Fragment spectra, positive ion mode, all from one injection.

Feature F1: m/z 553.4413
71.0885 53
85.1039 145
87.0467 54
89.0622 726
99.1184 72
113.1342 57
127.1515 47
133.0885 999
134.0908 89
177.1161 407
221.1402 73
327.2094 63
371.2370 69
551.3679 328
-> Ion formula C28H61N2O8+; adduct and structure open. Another ion of the same compound would help confirm this. Confidence 0.91. Retention 440 s.
Annotated peaks: m/z 99.1184 C7H15+; m/z 113.1342 C8H17+; m/z 371.2370 C15H35N2O8+

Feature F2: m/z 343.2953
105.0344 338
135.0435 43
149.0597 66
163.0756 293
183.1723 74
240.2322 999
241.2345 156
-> Ion formula C19H39N2O3+; adduct and structure open. Likely class: Carboxylic acids and derivatives. Confidence 1.00. Retention 312 s.
Annotated peaks: m/z 105.0344 C7H5O+; m/z 135.0435 C8H7O2+; m/z 149.0597 C9H9O2+; m/z 163.0756 C10H11O2+; m/z 240.2322 C15H30NO+

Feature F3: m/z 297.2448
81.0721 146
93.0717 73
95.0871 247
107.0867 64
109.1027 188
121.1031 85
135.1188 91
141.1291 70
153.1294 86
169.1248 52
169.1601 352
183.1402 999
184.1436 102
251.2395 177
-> Ion formula C18H33O3+; adduct and structure open. Confidence 0.99. Retention 425 s.
Annotated peaks: m/z 81.0721 C6H9+; m/z 93.0717 C7H9+; m/z 95.0871 C7H11+; m/z 107.0867 C8H11+; m/z 109.1027 C8H13+; m/z 121.1031 C9H13+; m/z 135.1188 C10H15+; m/z 141.1291 C9H17O+; m/z 153.1294 C10H17O+; m/z 169.1248 C10H17O2+; m/z 169.1601 C11H21O+; m/z 183.1402 C11H19O2+; m/z 251.2395 C17H31O+ (loss of CH2O2)

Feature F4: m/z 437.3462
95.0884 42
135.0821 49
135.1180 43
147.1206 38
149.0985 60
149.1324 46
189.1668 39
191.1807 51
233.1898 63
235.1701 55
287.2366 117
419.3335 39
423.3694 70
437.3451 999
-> Ion formula C30H45O2+; adduct and structure open. Confidence 1.00. Retention 536 s.
Annotated peaks: m/z 135.0821 C9H11O+; m/z 135.1180 C10H15+; m/z 149.0985 C10H13O+; m/z 149.1324 C11H17+; m/z 189.1668 C14H21+; m/z 191.1807 C14H23+; m/z 233.1898 C16H25O+; m/z 235.1701 C15H23O2+; m/z 287.2366 C20H31O+; m/z 419.3335 C30H43O+ (loss of H2O); m/z 437.3451 precursor

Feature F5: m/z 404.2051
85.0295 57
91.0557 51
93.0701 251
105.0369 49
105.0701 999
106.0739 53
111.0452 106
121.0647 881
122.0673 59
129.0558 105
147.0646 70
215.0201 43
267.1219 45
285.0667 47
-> Ion C22H30NO6+, likely [M+NH4]+ of C22H26O6; structure open. Confidence 0.95. Retention 321 s.
Annotated peaks: m/z 85.0295 C4H5O2+; m/z 91.0557 C7H7+; m/z 93.0701 C7H9+; m/z 105.0701 C8H9+; m/z 111.0452 C6H7O2+; m/z 121.0647 C8H9O+; m/z 129.0558 C6H9O3+; m/z 147.0646 C6H11O4+; m/z 267.1219 C14H19O5+
Possible structures for C22H26O6 [M+NH4]+ (probability): Cc1ccc(C2OC3COC(c4ccc(C)cc4)OC3C(C(O)CO)O2)cc1, p=47%; Cc1ccc(C2OCC(C(O)C(O)C3COC(c4ccc(C)cc4)O3)O2)cc1, p=9%; Cc1ccccc1C1OC2COC(c3ccccc3C)OC2C(C(O)CO)O1, p=4%; Cc1ccc(C2OCC(C3OC(c4ccc(C)cc4)OC3C(O)CO)O2)cc1, p=3%; other, p=37%

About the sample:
Organism or sample type: Homo sapiens
Acquired on: maXis
Preparation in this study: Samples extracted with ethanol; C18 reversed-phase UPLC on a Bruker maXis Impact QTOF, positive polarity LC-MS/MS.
Clinical group: healthy late preterm infant
Method: C18 RP-UPLC maXis Impact positive mode
Material: feces
